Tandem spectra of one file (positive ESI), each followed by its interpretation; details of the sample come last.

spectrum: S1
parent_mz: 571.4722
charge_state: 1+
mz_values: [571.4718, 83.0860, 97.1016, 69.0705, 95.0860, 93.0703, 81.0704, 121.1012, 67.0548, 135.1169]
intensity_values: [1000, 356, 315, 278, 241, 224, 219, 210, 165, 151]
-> The ion is C37H63O4+. Confidence 0.99. RT 6.7 min.
Annotated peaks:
67.0548 = C5H7+
69.0705 = C5H9+
81.0704 = C6H9+
83.0860 = C6H11+
93.0703 = C7H9+
95.0860 = C7H11+
97.1016 = C7H13+
121.1012 = C9H13+
135.1169 = C10H15+
571.4718 = C37H63O4+ (precursor)

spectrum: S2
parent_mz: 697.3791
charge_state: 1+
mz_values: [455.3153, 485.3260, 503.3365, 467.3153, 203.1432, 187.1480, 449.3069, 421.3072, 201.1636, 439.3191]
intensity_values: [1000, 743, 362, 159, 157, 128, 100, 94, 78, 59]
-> Ion C36H57O13+, likely [M+H]+ of C36H56O13; structure open. Confidence 0.99. RT 6.7 min.
Annotated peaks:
187.1480 = C14H19+
201.1636 = C15H21+
203.1432 = C14H19O+
439.3191 = C29H43O3+
455.3153 = C29H43O4+
467.3153 = C30H43O4+
485.3260 = C30H45O5+
503.3365 = C30H47O6+

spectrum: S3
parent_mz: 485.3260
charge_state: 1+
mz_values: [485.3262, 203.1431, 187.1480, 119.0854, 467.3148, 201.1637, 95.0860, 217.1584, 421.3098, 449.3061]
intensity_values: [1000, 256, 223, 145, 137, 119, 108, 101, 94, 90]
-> Level 3: related to the [M+H-H2O]+ ion of Asiatic Acid, CC1CCC2(C(=O)O)CCC3(C)C(=CCC4C5(C)CC(O)C(O)C(C)(CO)C5CCC43C)C2C1C, with +O -H2 (+13.9793 Da). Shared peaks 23, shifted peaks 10. That gives C30H45O5+. The formula is firmer than the structure. May be an in-source fragment of S2. RT 6.8 min.
Annotated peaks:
95.0860 = C7H11+
119.0854 = C9H11+
187.1480 = C14H19+
201.1637 = C15H21+
203.1431 = C14H19O+
217.1584 = C15H21O+
421.3098 = C29H41O2+ (loss of CH2O2 + H2O)
449.3061 = C30H41O3+ (loss of 2 H2O)
467.3148 = C30H43O4+ (loss of H2O)
485.3262 = C30H45O5+ (precursor)

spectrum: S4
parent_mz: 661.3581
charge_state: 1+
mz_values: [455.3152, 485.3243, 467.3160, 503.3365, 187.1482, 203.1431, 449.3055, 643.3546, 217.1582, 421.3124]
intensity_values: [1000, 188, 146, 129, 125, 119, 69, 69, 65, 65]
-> The ion is C36H53O11+. Confidence 0.95. RT 6.8 min.
Annotated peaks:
187.1482 = C14H19+
203.1431 = C14H19O+
217.1582 = C15H21O+
421.3124 = C29H41O2+
449.3055 = C30H41O3+
455.3152 = C29H43O4+
467.3160 = C30H43O4+
485.3243 = C30H45O5+
503.3365 = C30H47O6+

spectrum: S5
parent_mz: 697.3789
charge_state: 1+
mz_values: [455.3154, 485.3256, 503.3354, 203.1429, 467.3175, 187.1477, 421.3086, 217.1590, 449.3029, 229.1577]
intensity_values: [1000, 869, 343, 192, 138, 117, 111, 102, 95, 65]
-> Ion C36H57O13+, likely [M+H]+ of C36H56O13; structure open. Confidence 0.99. RT 6.8 min.
Annotated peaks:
187.1477 = C14H19+
203.1429 = C14H19O+
217.1590 = C15H21O+
229.1577 = C16H21O+
421.3086 = C29H41O2+
455.3154 = C29H43O4+
467.3175 = C30H43O4+
485.3256 = C30H45O5+
503.3354 = C30H47O6+

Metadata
Organism: Platycodon grandiflorus
Mass spectrometer: Orbitrap Fusion
Material: flower
Setting: botanical garden, adult live plants
Project: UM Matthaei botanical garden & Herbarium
Tags: Plant peptides
